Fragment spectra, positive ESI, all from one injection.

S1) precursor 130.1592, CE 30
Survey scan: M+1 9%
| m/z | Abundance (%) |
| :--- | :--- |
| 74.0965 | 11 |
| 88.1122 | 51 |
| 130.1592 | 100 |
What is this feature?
Ion formula C8H20N+; adduct and structure open. Class: Organonitrogen compounds. Estimated probability 1.00. Retention 8.3 min.
Peak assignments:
130.1592: C8H20N+ precursor
88.1122: C5H14N+
74.0965: C4H12N+

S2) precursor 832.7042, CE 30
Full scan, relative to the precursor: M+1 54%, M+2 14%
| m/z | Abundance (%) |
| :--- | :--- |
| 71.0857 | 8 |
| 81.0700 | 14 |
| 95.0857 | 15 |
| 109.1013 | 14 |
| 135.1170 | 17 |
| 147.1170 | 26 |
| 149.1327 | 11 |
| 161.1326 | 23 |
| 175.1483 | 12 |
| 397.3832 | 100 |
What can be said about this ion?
C51H90O7, [M+NH4]+: Sitoindoside I or an isomer (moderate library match). C1C=C2CC(OC3OC(COC(=O)CCCCCCCCCCCCCCC)C(O)C(O)C3O)CCC2(C)C2CCC3(C)C(C(C)CCC(CC)C(C)C)CCC3C12 The spectrum does not place double bonds or branches. Retention 8.3 min.
Peak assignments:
397.3832: C29H49+
175.1483: C13H19+
161.1326: C12H17+
149.1327: C11H17+
147.1170: C11H15+
135.1170: C10H15+
109.1013: C8H13+
95.0857: C7H11+
81.0700: C6H9+

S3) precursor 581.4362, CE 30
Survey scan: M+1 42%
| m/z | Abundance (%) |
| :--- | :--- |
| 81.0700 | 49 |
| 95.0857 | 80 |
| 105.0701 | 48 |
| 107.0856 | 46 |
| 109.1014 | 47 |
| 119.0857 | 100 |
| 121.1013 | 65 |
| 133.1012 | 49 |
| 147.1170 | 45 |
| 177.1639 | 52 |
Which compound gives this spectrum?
Likely formula C41H56O2 ([M+H]+, ion C41H57O2+). Estimated probability 0.72. Retention 8.3 min.
Peak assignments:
177.1639: C13H21+
147.1170: C11H15+
133.1012: C10H13+
121.1013: C9H13+
119.0857: C9H11+
109.1014: C8H13+
107.0856: C8H11+
105.0701: C8H9+
95.0857: C7H11+
81.0700: C6H9+

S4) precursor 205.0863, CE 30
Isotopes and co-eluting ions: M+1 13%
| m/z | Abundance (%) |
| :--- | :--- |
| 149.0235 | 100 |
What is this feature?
Ion formula C12H13O3+; adduct and structure open. Estimated probability 0.96. Retention 8.4 min.
Peak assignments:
149.0235: C8H5O3+

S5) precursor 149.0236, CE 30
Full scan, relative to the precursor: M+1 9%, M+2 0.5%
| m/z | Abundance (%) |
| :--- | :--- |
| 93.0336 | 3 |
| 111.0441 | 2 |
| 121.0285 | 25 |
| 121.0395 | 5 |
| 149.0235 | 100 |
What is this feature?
Ion formula C8H5O3+; adduct and structure open. Estimated probability 1.00. Retention 8.4 min.
Peak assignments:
149.0235: C8H5O3+ precursor
121.0285: C7H5O2+
93.0336: C6H5O+

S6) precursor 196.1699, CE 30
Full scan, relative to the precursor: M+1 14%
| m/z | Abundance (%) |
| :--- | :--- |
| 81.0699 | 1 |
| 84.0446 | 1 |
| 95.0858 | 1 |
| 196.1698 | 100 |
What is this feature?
Ion formula C12H22NO+; adduct and structure open. Estimated probability 1.00. Retention 8.4 min.
Peak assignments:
196.1698: C12H22NO+ precursor
95.0858: C7H11+
84.0446: C4H6NO+
81.0699: C6H9+

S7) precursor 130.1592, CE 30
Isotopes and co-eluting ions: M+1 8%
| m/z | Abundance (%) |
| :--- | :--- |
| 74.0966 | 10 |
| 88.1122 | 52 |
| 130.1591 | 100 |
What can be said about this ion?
Ion formula C8H20N+; adduct and structure open. Class: Organonitrogen compounds. Estimated probability 1.00. Retention 8.4 min.
Peak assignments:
130.1591: C8H20N+ precursor
88.1122: C5H14N+
74.0966: C4H12N+

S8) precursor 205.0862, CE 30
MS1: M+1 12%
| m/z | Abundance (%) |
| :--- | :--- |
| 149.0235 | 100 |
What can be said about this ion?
Ion formula C12H13O3+; adduct and structure open. Possibly formed in the source. Estimated probability 0.97. Retention 8.4 min.
Peak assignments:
149.0235: C8H5O3+

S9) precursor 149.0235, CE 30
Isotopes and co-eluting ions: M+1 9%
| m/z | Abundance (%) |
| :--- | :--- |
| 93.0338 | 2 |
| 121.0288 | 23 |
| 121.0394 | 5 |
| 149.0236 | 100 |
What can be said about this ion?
Ion formula C8H5O3+; adduct and structure open. Estimated probability 1.00. Retention 8.4 min.
Peak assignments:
149.0236: C8H5O3+ precursor
121.0288: C7H5O2+
93.0338: C6H5O+

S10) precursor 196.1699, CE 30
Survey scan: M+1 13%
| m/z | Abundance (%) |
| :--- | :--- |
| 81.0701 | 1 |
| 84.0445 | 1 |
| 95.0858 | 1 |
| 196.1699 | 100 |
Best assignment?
Ion formula C12H22NO+; adduct and structure open. Estimated probability 1.00. Retention 8.4 min.
Peak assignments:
196.1699: C12H22NO+ precursor
95.0858: C7H11+
84.0445: C4H6NO+
81.0701: C6H9+

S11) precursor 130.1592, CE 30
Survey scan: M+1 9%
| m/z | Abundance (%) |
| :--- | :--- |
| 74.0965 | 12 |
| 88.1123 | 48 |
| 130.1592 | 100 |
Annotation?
Ion formula C8H20N+; adduct and structure open. Class: Organonitrogen compounds. Estimated probability 1.00. Retention 8.4 min.
Peak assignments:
130.1592: C8H20N+ precursor
88.1123: C5H14N+
74.0965: C4H12N+

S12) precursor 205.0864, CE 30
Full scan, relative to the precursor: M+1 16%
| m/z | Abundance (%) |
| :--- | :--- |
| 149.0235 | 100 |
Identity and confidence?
Ion formula C12H13O3+; adduct and structure open. Possibly formed in the source. Estimated probability 0.97. Retention 8.4 min.
Peak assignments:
149.0235: C8H5O3+

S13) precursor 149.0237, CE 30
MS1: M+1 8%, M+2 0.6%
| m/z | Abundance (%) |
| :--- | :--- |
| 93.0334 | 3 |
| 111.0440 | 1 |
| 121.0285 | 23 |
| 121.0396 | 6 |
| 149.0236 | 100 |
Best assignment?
Ion formula C8H5O3+; adduct and structure open. Estimated probability 1.00. Retention 8.5 min.
Peak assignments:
149.0236: C8H5O3+ precursor
121.0285: C7H5O2+
93.0334: C6H5O+

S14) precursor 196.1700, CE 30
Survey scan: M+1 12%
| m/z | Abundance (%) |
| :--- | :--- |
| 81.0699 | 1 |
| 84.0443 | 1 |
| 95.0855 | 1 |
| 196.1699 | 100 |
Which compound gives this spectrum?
Ion formula C12H22NO+; adduct and structure open. Estimated probability 1.00. Retention 8.5 min.
Peak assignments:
196.1699: C12H22NO+ precursor
95.0855: C7H11+
84.0443: C4H6NO+
81.0699: C6H9+

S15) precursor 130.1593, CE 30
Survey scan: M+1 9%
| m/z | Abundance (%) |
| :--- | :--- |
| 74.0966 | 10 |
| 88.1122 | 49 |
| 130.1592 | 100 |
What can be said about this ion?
Ion formula C8H20N+; adduct and structure open. Class: Organonitrogen compounds. Estimated probability 1.00. Retention 8.5 min.
Peak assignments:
130.1592: C8H20N+ precursor
88.1122: C5H14N+
74.0966: C4H12N+

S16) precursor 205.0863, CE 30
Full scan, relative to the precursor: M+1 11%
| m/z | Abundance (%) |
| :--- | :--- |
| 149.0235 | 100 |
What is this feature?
Ion formula C12H13O3+; adduct and structure open. Possibly formed in the source. Estimated probability 0.97. Retention 8.5 min.
Peak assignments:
149.0235: C8H5O3+

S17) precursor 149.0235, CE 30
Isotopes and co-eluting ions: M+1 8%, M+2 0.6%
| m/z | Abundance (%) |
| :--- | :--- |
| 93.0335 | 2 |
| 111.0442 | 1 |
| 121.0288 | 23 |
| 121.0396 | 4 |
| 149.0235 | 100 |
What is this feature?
Ion formula C8H5O3+; adduct and structure open. Estimated probability 1.00. Retention 8.5 min.
Peak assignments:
149.0235: C8H5O3+ precursor
121.0288: C7H5O2+
93.0335: C6H5O+

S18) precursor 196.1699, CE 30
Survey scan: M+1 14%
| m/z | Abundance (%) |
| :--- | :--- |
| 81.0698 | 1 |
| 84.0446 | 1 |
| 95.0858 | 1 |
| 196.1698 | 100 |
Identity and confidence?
Ion formula C12H22NO+; adduct and structure open. Estimated probability 1.00. Retention 8.5 min.
Peak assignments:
196.1698: C12H22NO+ precursor
95.0858: C7H11+
84.0446: C4H6NO+
81.0698: C6H9+

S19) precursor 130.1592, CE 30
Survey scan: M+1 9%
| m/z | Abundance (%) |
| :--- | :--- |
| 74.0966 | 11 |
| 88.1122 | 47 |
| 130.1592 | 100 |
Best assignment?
Ion formula C8H20N+; adduct and structure open. Class: Organonitrogen compounds. Estimated probability 1.00. Retention 8.5 min.
Peak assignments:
130.1592: C8H20N+ precursor
88.1122: C5H14N+
74.0966: C4H12N+

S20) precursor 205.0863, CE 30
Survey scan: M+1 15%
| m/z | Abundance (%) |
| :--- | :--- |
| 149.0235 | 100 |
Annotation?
Ion formula C12H13O3+; adduct and structure open. Possibly formed in the source. Estimated probability 0.97. Retention 8.5 min.
Peak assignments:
149.0235: C8H5O3+

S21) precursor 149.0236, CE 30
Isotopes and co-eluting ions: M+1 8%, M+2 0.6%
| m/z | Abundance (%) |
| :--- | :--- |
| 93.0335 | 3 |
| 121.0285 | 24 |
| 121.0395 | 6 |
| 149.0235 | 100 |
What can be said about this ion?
Ion formula C8H5O3+; adduct and structure open. Estimated probability 1.00. Retention 8.5 min.
Peak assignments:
149.0235: C8H5O3+ precursor
121.0285: C7H5O2+
93.0335: C6H5O+

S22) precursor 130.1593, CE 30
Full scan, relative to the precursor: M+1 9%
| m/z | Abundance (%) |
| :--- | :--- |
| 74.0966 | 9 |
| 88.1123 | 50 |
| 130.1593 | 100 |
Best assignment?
Ion formula C8H20N+; adduct and structure open. Class: Organonitrogen compounds. Estimated probability 1.00. Retention 8.5 min.
Peak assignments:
130.1593: C8H20N+ precursor
88.1123: C5H14N+
74.0966: C4H12N+

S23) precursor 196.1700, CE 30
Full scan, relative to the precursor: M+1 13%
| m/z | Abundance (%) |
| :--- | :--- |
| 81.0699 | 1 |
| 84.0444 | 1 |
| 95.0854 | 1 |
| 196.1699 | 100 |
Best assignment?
Ion formula C12H22NO+; adduct and structure open. Estimated probability 1.00. Retention 8.5 min.
Peak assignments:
196.1699: C12H22NO+ precursor
95.0854: C7H11+
84.0444: C4H6NO+
81.0699: C6H9+

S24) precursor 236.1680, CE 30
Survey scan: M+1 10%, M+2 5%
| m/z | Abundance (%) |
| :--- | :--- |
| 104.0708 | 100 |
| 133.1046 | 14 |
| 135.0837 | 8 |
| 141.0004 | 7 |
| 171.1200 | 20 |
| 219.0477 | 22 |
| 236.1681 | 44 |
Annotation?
Precursor ion composition C11H26NO2S+; no structure assigned. Retention 8.6 min.
Peak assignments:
236.1681: C11H26NO2S+ precursor
171.1200: C10H19S+
135.0837: C6H15OS+
133.1046: C7H17S+
104.0708: C4H10NO2+

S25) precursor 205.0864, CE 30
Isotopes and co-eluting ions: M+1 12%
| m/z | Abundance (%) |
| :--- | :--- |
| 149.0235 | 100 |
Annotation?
Ion formula C12H13O3+; adduct and structure open. Estimated probability 0.96. Retention 8.6 min.
Peak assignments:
149.0235: C8H5O3+

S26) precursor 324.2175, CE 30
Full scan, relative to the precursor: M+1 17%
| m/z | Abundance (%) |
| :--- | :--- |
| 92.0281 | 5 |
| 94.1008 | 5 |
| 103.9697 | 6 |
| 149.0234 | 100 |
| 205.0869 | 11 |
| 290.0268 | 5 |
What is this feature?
Ion formula C18H30NO4+; adduct and structure open. Class: Benzene and substituted derivatives. Estimated probability 0.96. Retention 8.6 min.
Peak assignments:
149.0234: C8H5O3+

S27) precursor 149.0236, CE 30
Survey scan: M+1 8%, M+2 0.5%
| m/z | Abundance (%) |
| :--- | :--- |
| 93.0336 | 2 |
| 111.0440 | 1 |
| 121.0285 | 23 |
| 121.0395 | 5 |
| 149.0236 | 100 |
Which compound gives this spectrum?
Ion formula C8H5O3+; adduct and structure open. Estimated probability 1.00. Retention 8.6 min.
Peak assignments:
149.0236: C8H5O3+ precursor
121.0285: C7H5O2+
93.0336: C6H5O+

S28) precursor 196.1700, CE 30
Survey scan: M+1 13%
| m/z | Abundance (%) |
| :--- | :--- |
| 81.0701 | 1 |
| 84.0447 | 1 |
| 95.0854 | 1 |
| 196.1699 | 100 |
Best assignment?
Ion formula C12H22NO+; adduct and structure open. Estimated probability 1.00. Retention 8.6 min.
Peak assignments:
196.1699: C12H22NO+ precursor
95.0854: C7H11+
84.0447: C4H6NO+
81.0701: C6H9+

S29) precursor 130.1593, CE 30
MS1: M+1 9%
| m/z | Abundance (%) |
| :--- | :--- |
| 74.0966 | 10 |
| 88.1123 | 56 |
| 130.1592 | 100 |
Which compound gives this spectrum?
Ion formula C8H20N+; adduct and structure open. Class: Organonitrogen compounds. Estimated probability 1.00. Retention 8.6 min.
Peak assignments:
130.1592: C8H20N+ precursor
88.1123: C5H14N+
74.0966: C4H12N+

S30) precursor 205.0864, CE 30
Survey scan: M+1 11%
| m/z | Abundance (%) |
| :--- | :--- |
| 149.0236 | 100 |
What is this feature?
Ion formula C12H13O3+; adduct and structure open. Estimated probability 0.95. Retention 8.6 min.
Peak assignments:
149.0236: C8H5O3+

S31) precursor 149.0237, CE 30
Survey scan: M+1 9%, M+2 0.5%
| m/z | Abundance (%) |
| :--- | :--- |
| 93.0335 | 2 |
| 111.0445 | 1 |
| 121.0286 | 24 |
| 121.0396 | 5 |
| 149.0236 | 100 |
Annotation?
Ion formula C8H5O3+; adduct and structure open. Estimated probability 1.00. Retention 8.6 min.
Peak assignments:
149.0236: C8H5O3+ precursor
121.0286: C7H5O2+
93.0335: C6H5O+

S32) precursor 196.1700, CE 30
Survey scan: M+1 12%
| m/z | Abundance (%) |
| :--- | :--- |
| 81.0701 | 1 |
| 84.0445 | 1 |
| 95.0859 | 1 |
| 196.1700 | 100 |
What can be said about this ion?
Ion formula C12H22NO+; adduct and structure open. Estimated probability 1.00. Retention 8.6 min.
Peak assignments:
196.1700: C12H22NO+ precursor
95.0859: C7H11+
84.0445: C4H6NO+
81.0701: C6H9+

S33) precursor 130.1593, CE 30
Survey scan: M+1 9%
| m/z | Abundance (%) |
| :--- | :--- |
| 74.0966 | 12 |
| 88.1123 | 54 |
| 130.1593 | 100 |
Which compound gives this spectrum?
Ion formula C8H20N+; adduct and structure open. Class: Organonitrogen compounds. Estimated probability 1.00. Retention 8.6 min.
Peak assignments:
130.1593: C8H20N+ precursor
88.1123: C5H14N+
74.0966: C4H12N+

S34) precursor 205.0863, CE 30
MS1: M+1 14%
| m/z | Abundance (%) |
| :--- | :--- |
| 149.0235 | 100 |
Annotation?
Ion formula C12H13O3+; adduct and structure open. Possibly formed in the source. Estimated probability 0.96. Retention 8.7 min.
Peak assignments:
149.0235: C8H5O3+

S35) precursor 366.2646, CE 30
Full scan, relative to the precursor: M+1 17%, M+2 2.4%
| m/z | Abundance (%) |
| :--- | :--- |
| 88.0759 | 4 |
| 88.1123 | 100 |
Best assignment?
Best ion formula, uncertain: C21H36NO4+. Estimated probability 0.76. Retention 8.7 min.
Peak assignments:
88.1123: C5H14N+
88.0759: C4H10NO+

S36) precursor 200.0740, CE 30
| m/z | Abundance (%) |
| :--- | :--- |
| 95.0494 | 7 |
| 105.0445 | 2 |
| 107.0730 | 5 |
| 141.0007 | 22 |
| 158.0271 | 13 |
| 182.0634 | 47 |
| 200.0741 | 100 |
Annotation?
Best ion formula, uncertain: C9H14NO2S+. Estimated probability 0.60. Retention 8.7 min.
Peak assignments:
200.0741: C9H14NO2S+ precursor
182.0634: C9H12NOS+
158.0271: C6H8NO2S+
141.0007: C6H5O2S+
107.0730: C7H9N+•
95.0494: C6H7O+

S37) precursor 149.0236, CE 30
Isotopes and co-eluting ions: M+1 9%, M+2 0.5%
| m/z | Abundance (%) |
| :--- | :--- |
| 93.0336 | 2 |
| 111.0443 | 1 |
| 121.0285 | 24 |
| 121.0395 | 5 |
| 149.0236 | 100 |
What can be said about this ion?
Ion formula C8H5O3+; adduct and structure open. Estimated probability 1.00. Retention 8.7 min.
Peak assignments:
149.0236: C8H5O3+ precursor
121.0285: C7H5O2+
93.0336: C6H5O+

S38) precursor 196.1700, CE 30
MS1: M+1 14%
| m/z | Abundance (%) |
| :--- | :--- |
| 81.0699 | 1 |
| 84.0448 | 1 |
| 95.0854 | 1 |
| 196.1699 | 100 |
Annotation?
Ion formula C12H22NO+; adduct and structure open. Estimated probability 1.00. Retention 8.7 min.
Peak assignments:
196.1699: C12H22NO+ precursor
95.0854: C7H11+
84.0448: C4H6NO+
81.0699: C6H9+

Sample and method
Source: Arabidopsis thaliana
Instrument: Thermo Q Exactive HF hybrid Orbitrap
This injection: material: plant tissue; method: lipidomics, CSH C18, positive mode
Dataset: Arabidopsis Nit1 knockout metabolomics
